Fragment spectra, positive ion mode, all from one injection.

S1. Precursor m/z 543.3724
177.1118;105 <C8H17O4+> / 173.1528;51 <C10H21O2+> / 133.0856;543 <C6H13O3+> / 131.0700;31 / 130.0856;23 / 129.1271;52 <C8H17O+> / 117.0908;96 <C6H13O2+> / 107.0698;100 <C4H11O3+>
89.0593;1000 <C4H9O2+> / 87.0435;76 <C4H7O2+> / 85.1008;421 <C6H13+> / 73.0645;42 <C4H9O+> / 69.0695;44 <C5H9+>
Assignment: Composition C26H55O11+; not identified further. RT 7.5 min.

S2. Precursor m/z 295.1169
295.1176;1000 <precursor> / 290.0003;20 / 277.2161;20 / 277.1799;20 / 277.1052;71 <C15H17O5+> / 267.1014;22 / 263.0909;548 <C14H15O5+> / 245.0794;57 <C14H13O4+>
237.1450;67 / 237.0749;101 <C12H13O5+> / 235.0957;32 <C13H15O4+> / 231.1722;19 / 221.0803;110 <C12H13O4+> / 211.0591;83 <C10H11O5+> / 203.0699;65 <C12H11O3+> / 193.0841;28
193.0492;354 <C10H9O4+> / 69.0332;40 <C4H5O+>
Assignment: Ion C15H19O6+, likely [M+H]+ of C15H18O6; structure open. RT 6.8 min.
Chance of each structure for C15H18O6 [M+H]+: Erinaceolactone G, COC(=O)CC(C)Cc1c(OC)cc2c(c1O)COC2=O (0.18); COc1cc(O)c2c(c1)C1OC(C)(OC)CC1(O)CC2=O (0.03); something else (0.79)

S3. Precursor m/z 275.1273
275.1276;59 <precursor> / 257.1898;40 / 257.1541;36 / 247.1118;20 / 243.1009;168 <C15H15O3+> / 215.1061;1000 <C14H15O2+> / 201.1271;24 / 197.0953;26
187.1117;29 / 171.1163;34 / 169.1010;31 / 155.0700;283 <C8H11O3+> / 105.0331;294 <C7H5O+>
Assignment: Composition C16H19O4+; not identified further. RT 8.4 min.

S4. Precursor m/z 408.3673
363.3097;80 <C20H43O5+> / 251.1844;51 <C12H27O5+> / 195.1223;191 <C8H19O5+> / 171.1736;71 <C11H23O+> / 133.0857;148 / 117.0906;534 <C6H13O2+> / 113.1321;192 <C8H17+> / 101.0957;44 <C6H13O+>
99.0802;45 <C6H11O+> / 97.1009;111 <C7H13+> / 89.0594;190 / 85.1010;50 <C6H13+> / 83.0852;65 <C6H11+> / 71.0852;1000 <C5H11+> / 59.0496;277 <C3H7O+> / 59.0466;45
57.0704;178 <C4H9+> / 57.0676;45
Assignment: Ion C22H50NO5+, likely [M+NH4]+ of C22H46O5; structure open. RT 10.1 min.

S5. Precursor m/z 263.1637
263.1629;1000 <precursor> / 245.1529;248 <C16H21O2+> / 245.1201;15 / 231.1008;13 / 227.1427;9 <C16H19O+> / 221.1524;11 <C14H21O2+> / 217.1581;100 <C15H21O+> / 217.1204;12
205.1217;51 <C13H17O2+> / 203.1425;48 <C14H19O+> / 203.1063;15 <C13H15O2+> / 199.1478;8 / 189.1263;14 <C13H17O+> / 189.0907;10 <C12H13O2+> / 185.1324;8 / 175.0754;9 <C11H11O2+>
165.0903;7 <C10H13O2+> / 147.0799;25
Assignment: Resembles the [M+H-H2O]+ spectrum of Gamma-CEHC (Cc1c(O)cc2c(c1C)OC(C)(CCC(=O)O)CC2, m/z 247.1329); the precursor differs by +CH4. Ion formula C16H23O3+. The scaffold is a hypothesis. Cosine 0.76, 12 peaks. RT 6.5 min.

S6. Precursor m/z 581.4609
317.3374;126 / 260.7613;129 / 239.1254;137 / 117.0903;394 <C6H13O2+> / 108.9533;152 / 85.9056;113 / 71.0851;1000 <C5H11+> / 65.9317;121
59.0495;512 <C3H7O+> / 57.0704;340 <C4H9+>
Assignment: Composition C31H65O9+; not identified further. Another ion of the same compound would help confirm this. RT 10.7 min.

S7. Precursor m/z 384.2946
384.2958;22 <precursor> / 367.2677;82 <C18H39O7+> / 283.1738;130 <C12H27O7+> / 239.1502;29 / 217.1792;57 / 195.1223;27 / 177.1118;227 <C8H17O4+> / 173.1531;170 <C10H21O2+>
151.0960;30 / 133.0855;745 <C6H13O3+> / 129.1269;113 <C8H17O+> / 117.0905;35 / 107.0697;106 <C4H11O3+> / 89.0593;1000 <C4H9O2+> / 87.0436;23 / 85.1007;387 <C6H13+>
73.0646;33 / 69.0698;41 <C5H9+>
Assignment: Ion C18H42NO7+, likely [M+NH4]+ of C18H38O7; structure open. RT 7.2 min.
Chance of each structure for C18H38O7 [M+NH4]+: CCCCCCOCCOCCOCCOCCOCCOCCO (0.16); CCC(C)CCOCCOCCOCCOCCOCCOCCO (0.10); CC(C)CCCOCCOCCOCCOCCOCCOCCO (in silico) (0.04); something else (0.70)

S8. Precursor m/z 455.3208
450.1096;216 / 438.3946;51 / 432.0988;89 / 305.1026;53 / 262.0625;49 / 229.1403;112 / 177.1118;112 <C8H17O4+> / 133.0856;505 <C6H13O3+>
129.1273;70 <C8H17O+> / 125.0959;74 <C8H13O+> / 121.0280;76 <C7H5O2+> / 117.0914;72 <C6H13O2+> / 107.0700;97 <C4H11O3+> / 89.0593;1000 <C4H9O2+> / 87.0442;73 <C4H7O2+> / 85.1007;354 <C6H13+>
73.0648;71 <C4H9O+> / 69.0699;52 <C5H9+>
Assignment: Ion C22H47O9+, likely [M+H]+ of C22H46O9; structure open. RT 7.4 min.
Chance of each structure for C22H46O9 [M+H]+: CCCCCCOCCOCCOCCOCCOCCOCCOCCOCCO (0.16); CCC(C)CCOCCOCCOCCOCCOCCOCCOCCOCCO (0.04); something else (0.80)

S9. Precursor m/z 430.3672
430.3670;87 <precursor> / 372.3228;36 / 282.2789;22 / 166.1222;46 <C10H16NO+> / 149.0956;1000 <C10H13O+> / 131.0848;25 / 121.1007;352 <C9H13+> / 108.0803;234 <C7H10N+>
Assignment: Composition C28H48NO2+; not identified further. RT 12.0 min.

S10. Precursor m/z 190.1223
190.1213;1000 <precursor> / 172.1124;8 <C12H14N+> / 172.0758;11 / 172.0391;5 / 166.9814;15 / 162.1270;7 <C11H16N+> / 162.0538;25 / 148.1120;27 <C10H14N+>
146.0600;9 <C9H8NO+> / 134.0966;11 <C9H12N+>
Assignment: Composition C12H16NO+; not identified further. RT 2.4 min.

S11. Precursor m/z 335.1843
335.1838;1000 <precursor> / 330.0539;58 / 317.1748;56 <C19H25O4+> / 312.0682;40 / 289.1794;139 <C18H25O3+> / 288.8798;24 / 275.1268;30 / 271.1687;923 <C18H23O2+>
243.1748;22 / 243.1021;37 / 215.1063;57 <C14H15O2+> / 203.1070;22 / 181.0856;25 / 173.1327;19 / 171.0654;28 / 125.0594;73 <C7H9O2+>
105.0699;27 / 105.0336;26
Assignment: Ion formula probably C19H27O5+. RT 6.3 min.

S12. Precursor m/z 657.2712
657.2681;741 <precursor> / 571.2383;211 <C27H39O13+> / 553.2258;394 <C27H37O12+> / 485.1982;390 <C21H34NaO11+> / 471.1833;81 / 467.1876;660 <C21H32NaO10+> / 453.1726;194 / 399.1612;415 <C17H28NaO9+>
385.1465;383 <C16H26NaO9+> / 381.1511;1000 <C17H26NaO8+> / 367.1358;521 <C16H24NaO8+> / 313.1252;249 <C13H22NaO7+> / 299.1097;364 <C12H20NaO7+> / 295.1144;719 <C13H20NaO6+> / 281.0988;694 <C12H18NaO6+> / 213.0731;179 <C8H14NaO5+>
209.0785;156 <C9H14NaO4+> / 195.0627;187 <C8H12NaO4+>
Assignment: Ion C29H46NaO15+, likely [M+Na]+ of C29H46O15; structure open. RT 8.1 min.
Chance of each structure for C29H46O15 [M+Na]+: COC(=O)CC(C)OC(=O)CC(C)OC(=O)CC(C)OC(=O)CC(C)OC(=O)CC(C)OC(=O)CC(C)OC(=O)CC(C)O (in silico) (0.18); something else (0.82)

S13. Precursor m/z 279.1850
279.1856;482 <precursor> / 261.1476;22 / 237.1379;1000 <C16H17N2+> / 236.1301;887 <C16H16N2+•> / 219.1368;31
Assignment: Ion C19H23N2+, likely [M+H]+ of C19H22N2; structure open. RT 6.8 min.
Chance of each structure for C19H22N2 [M+H]+: CCN(c1ccc(-c2cc3ccccc3[nH]2)cc1)C(C)C (in silico) (0.10); something else (0.90)

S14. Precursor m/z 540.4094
419.1186;40 / 332.9229;63 / 235.1301;65 / 193.0842;45 / 175.1326;54 <C9H19O3+> / 157.1220;1000 <C9H17O2+> / 151.1118;58 <C10H15O+> / 117.0906;253 <C6H13O2+>
115.0749;401 <C6H11O2+> / 101.0960;83 <C6H13O+> / 101.0592;361 <C5H9O2+> / 99.0801;379 <C6H11O+> / 97.1015;41 <C7H13+> / 97.0645;40 <C6H9O+> / 81.0701;91 <C6H9+> / 59.0498;158 <C3H7O+>
57.0342;396 <C3H5O+> / 57.0313;136
Assignment: Ion C27H58NO9+, likely [M+NH4]+ of C27H54O9; structure open. RT 9.2 min.
Chance of each structure for C27H54O9 [M+NH4]+: C=CCOCC(C)OCC(C)OCC(C)OCC(C)OCC(C)OCC(C)OCC(C)OCC(C)O (in silico) (0.09); C=CCOC(C)COC(C)COC(C)COC(C)COC(C)COC(C)COC(C)COC(C)CO (in silico) (0.08); something else (0.83)

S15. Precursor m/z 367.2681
279.1532;245 / 210.0118;76 / 198.7679;58 / 198.2090;69 / 194.2372;70 / 161.0586;58 / 133.0857;419 <C6H13O3+> / 123.0419;67
121.1013;112 <C9H13+> / 117.0906;90 <C6H13O2+> / 109.1007;86 <C8H13+> / 107.0700;102 <C4H11O3+> / 89.0594;1000 <C4H9O2+> / 85.1009;427 <C6H13+> / 73.0649;89 <C4H9O+> / 66.9478;62
66.0107;58 / 56.0877;59
Assignment: Ion C18H39O7+, likely [M+H]+ of C18H38O7; structure open. Class: Organooxygen compounds. RT 7.2 min.
Chance of each structure for C18H38O7 [M+H]+: CCC(C)CCOCCOCCOCCOCCOCCOCCO (0.09); CCCCCCOCCOCCOCCOCCOCCOCCO (0.08); something else (0.83)

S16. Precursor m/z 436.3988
373.0904;50 / 370.3931;52 / 275.7430;46 / 262.0991;56 / 195.1223;1000 <C8H19O5+> / 180.9866;44 / 177.1114;121 / 172.1328;71 <C9H18NO2+>
152.0223;47 / 151.0960;168 <C6H15O4+> / 146.8457;48 / 133.0856;532 / 107.0699;47 <C4H11O3+> / 89.0593;458 / 85.0740;48 / 78.9028;43
74.0963;101 / 74.0886;42
Assignment: Ion C24H54NO5+, likely [M+NH4]+ of C24H50O5; structure open. RT 11.4 min.
Chance of each structure for C24H50O5 [M+NH4]+: 2-[2-[2-(2-hexadecoxyethoxy)ethoxy]ethoxy]ethanol, CCCCCCCCCCCCCCCCOCCOCCOCCOCCO (0.51); something else (0.49)

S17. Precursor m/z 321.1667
321.1655;1000 <precursor> / 303.1940;15 / 303.1560;51 <C16H24NaO4+> / 293.0794;14 / 289.1398;10 <C15H22NaO4+> / 275.1617;36 <C15H24NaO3+> / 261.1471;16 <C16H21O3+> / 261.1093;15 <C13H18NaO4+>
261.0721;7 / 259.1665;39 <C15H24NaO2+> / 233.1508;145 <C13H22NaO2+> / 219.0987;10 <C11H16NaO3+> / 205.1200;9 <C11H18NaO2+> / 203.0693;10 / 139.1416;8 / 139.0739;9
130.1567;7 / 60.0267;8
Assignment: Ion C16H26NaO5+, likely [M+Na]+ of C16H26O5; structure open. RT 6.3 min.
Chance of each structure for C16H26O5 [M+Na]+: CC1CCC2(C)C(C)C(O)OC3OC4(C)CCC1C32OO4 (0.20); CC1CCC2C(C)C(O)OC3OC4(C)CCC1C32COO4 (0.05); CC1CCC2C(C)C(O)OC3OC4(C)CCCC1C32OO4 (0.05); something else (0.70)

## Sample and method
Source given for the study: environmental samples
Acquired on: LTQ Orbitrap Elite
Sample metadata: material: sea spray aerosol on filter
Study: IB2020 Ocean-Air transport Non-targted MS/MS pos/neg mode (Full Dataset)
